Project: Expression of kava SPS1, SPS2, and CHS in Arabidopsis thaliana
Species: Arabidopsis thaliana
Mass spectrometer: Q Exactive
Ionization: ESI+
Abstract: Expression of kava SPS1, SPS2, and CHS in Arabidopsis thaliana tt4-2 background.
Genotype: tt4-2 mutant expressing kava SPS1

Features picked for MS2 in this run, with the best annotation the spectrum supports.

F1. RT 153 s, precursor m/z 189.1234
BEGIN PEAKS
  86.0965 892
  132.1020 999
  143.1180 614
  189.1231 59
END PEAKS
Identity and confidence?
Likely formula C8H16N2O3 ([M+H]+, ion C8H17N2O3+).
Possible structures for C8H16N2O3 [M+H]+ (probability): 0.16 Gly-Ile, CCC(C)C(NC(=O)CN)C(=O)O; 0.12 Gly-Leu, CC(C)CC(NC(=O)CN)C(=O)O; 0.72 none of these
Assigned peaks: 189.1231 C8H17N2O3+ (precursor); 143.1180 C7H15N2O+ (loss of CH2O2); 132.1020 C6H14NO2+ (loss of C2H3NO); 86.0965 C5H12N+

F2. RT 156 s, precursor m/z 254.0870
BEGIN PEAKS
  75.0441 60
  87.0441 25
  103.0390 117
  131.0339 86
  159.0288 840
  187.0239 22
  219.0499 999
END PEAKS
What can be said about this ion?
Likely formula C8H12O8 ([M+NH4]+, ion C8H16NO8+).
Possible structures for C8H12O8 [M+NH4]+ (probability): 0.13 COC(=O)C(O)C(O)(C(=O)OC)C(=O)OC (in silico); 0.09 COC(=O)C(O)C(O)(CC(=O)O)C(=O)OC; 0.78 none of these
Assigned peaks: 219.0499 C8H11O7+ (loss of H2O + NH3); 159.0288 C6H7O5+ (loss of C2H9NO3); 131.0339 C5H7O4+; 103.0390 C4H7O3+; 75.0441 C3H7O2+

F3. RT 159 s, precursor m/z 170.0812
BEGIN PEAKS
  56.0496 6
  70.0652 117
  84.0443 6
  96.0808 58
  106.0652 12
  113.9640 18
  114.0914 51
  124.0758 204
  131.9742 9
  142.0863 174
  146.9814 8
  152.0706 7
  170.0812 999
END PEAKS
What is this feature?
Ion formula C8H12NO3+; adduct and structure open.
Possible structures for C8H11NO3 [M+H]+ (probability): 0.13 CC1OC(=O)C2CCCN2C1=O; 0.87 none of these
Assigned peaks: 170.0812 C8H12NO3+ (precursor); 142.0863 C7H12NO2+ (loss of CO); 124.0758 C7H10NO+ (loss of CH2O2); 114.0914 C6H12NO+ (loss of C2O2); 106.0652 C7H8N+ (loss of CH2O2 + H2O); 96.0808 C6H10N+ (loss of C2H2O3); 70.0652 C4H8N+

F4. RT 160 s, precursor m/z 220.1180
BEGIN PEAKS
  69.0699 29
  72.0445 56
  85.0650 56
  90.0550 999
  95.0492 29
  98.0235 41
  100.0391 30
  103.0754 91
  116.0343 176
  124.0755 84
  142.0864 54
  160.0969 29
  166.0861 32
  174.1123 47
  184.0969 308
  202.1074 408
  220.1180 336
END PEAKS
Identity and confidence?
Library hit: pantothenic acid; C9H17NO5; [M+H]+; CC(C)(CO)C(O)C(=O)NCCC(=O)O.
Assigned peaks: 220.1180 C9H18NO5+ (precursor); 202.1074 C9H16NO4+ (loss of H2O); 184.0969 C9H14NO3+ (loss of 2 H2O); 174.1123 C8H16NO3+ (loss of CH2O2); 166.0861 C9H12NO2+ (loss of 3 H2O); 160.0969 C7H14NO3+ (piece *CNC(=O)C(O)C(C)(C)CO); 142.0864 C7H12NO2+ (loss of C2H6O3); 124.0755 C7H10NO+ (loss of C2H8O4); 116.0343 C4H6NO3+ (piece *C(=O)NCCC(=O)O); 103.0754 C5H11O2+ (piece *C(O)C(C)(C)CO); 100.0391 C4H6NO2+; 98.0235 C4H4NO2+; 95.0492 C6H7O+; 90.0550 C3H8NO2+; 85.0650 C5H9O+; 72.0445 C3H6NO+; 69.0699 C5H9+

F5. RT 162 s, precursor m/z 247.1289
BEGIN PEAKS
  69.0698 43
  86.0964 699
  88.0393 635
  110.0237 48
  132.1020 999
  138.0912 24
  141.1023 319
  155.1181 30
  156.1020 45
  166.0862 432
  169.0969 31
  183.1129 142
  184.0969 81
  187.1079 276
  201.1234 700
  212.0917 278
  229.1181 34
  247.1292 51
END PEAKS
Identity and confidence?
Putatively aspartylleucine (C10H18N2O5, [M+H]+): CC(C)CC(NC(=O)C(N)CC(=O)O)C(=O)O A positional isomer or stereoisomer could give the same spectrum.
Assigned peaks: 247.1292 C10H19N2O5+ (precursor); 229.1181 C10H17N2O4+ (loss of H2O); 212.0917 C10H14NO4+ (loss of H2O + NH3); 201.1234 C9H17N2O3+ (loss of CH2O2); 187.1079 C8H15N2O3+ (loss of C2H4O2); 184.0969 C9H14NO3+ (loss of CH5NO2); 183.1129 C9H15N2O2+ (loss of CH2O2 + H2O); 169.0969 C8H13N2O2+ (loss of C2H6O3); 166.0862 C9H12NO2+ (loss of CH7NO3); 156.1020 C8H14NO2+ (loss of C2H5NO3); 155.1181 C8H15N2O+ (loss of C2H4O4); 141.1023 C7H13N2O+; 132.1020 C6H14NO2+; 110.0237 C5H4NO2+; 88.0393 C3H6NO2+; 86.0964 C5H12N+; 69.0698 C5H9+

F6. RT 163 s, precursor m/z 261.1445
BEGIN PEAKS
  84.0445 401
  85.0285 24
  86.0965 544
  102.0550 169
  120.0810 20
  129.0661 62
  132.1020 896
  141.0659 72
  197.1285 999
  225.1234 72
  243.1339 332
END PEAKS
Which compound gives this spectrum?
Likely formula C11H20N2O5 ([M+H]+, ion C11H21N2O5+).
Possible structures for C11H20N2O5 [M+H]+ (probability): 0.50 Glu-Leu, CC(C)CC(NC(=O)C(N)CCC(=O)O)C(=O)O; 0.04 glutamylisoleucine, CCC(C)C(NC(=O)C(N)CCC(=O)O)C(=O)O; 0.46 none of these
Assigned peaks: 243.1339 C11H19N2O4+ (loss of H2O); 225.1234 C11H17N2O3+ (loss of 2 H2O); 197.1285 C10H17N2O2+ (loss of CH2O2 + H2O); 141.0659 C6H9N2O2+; 132.1020 C6H14NO2+; 129.0661 C5H9N2O2+; 102.0550 C4H8NO2+; 86.0965 C5H12N+; 84.0445 C4H6NO+

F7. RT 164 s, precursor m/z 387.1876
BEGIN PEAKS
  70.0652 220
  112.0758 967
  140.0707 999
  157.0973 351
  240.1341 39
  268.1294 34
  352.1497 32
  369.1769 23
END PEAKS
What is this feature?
Likely formula C16H26N4O7 ([M+H]+, ion C16H27N4O7+). Class: Polypeptides.
Possible structures for C16H26N4O7 [M+H]+ (probability): 0.11 CC(=O)N1CCCC1C(=O)NC(CCC(N)=O)C(=O)NC(C(=O)O)C(C)O (in silico); 0.89 none of these
Assigned peaks: 157.0973 C7H13N2O2+; 140.0707 C7H10NO2+; 112.0758 C6H10NO+; 70.0652 C4H8N+

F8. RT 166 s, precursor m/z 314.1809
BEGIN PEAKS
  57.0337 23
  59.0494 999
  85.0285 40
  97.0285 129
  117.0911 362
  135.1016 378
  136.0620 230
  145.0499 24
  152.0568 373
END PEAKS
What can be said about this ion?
Likely formula C12H24O8 ([M+NH4]+, ion C12H28NO8+).
Assigned peaks: 135.1016 C6H15O3+; 117.0911 C6H13O2+; 97.0285 C5H5O2+; 59.0494 C3H7O+
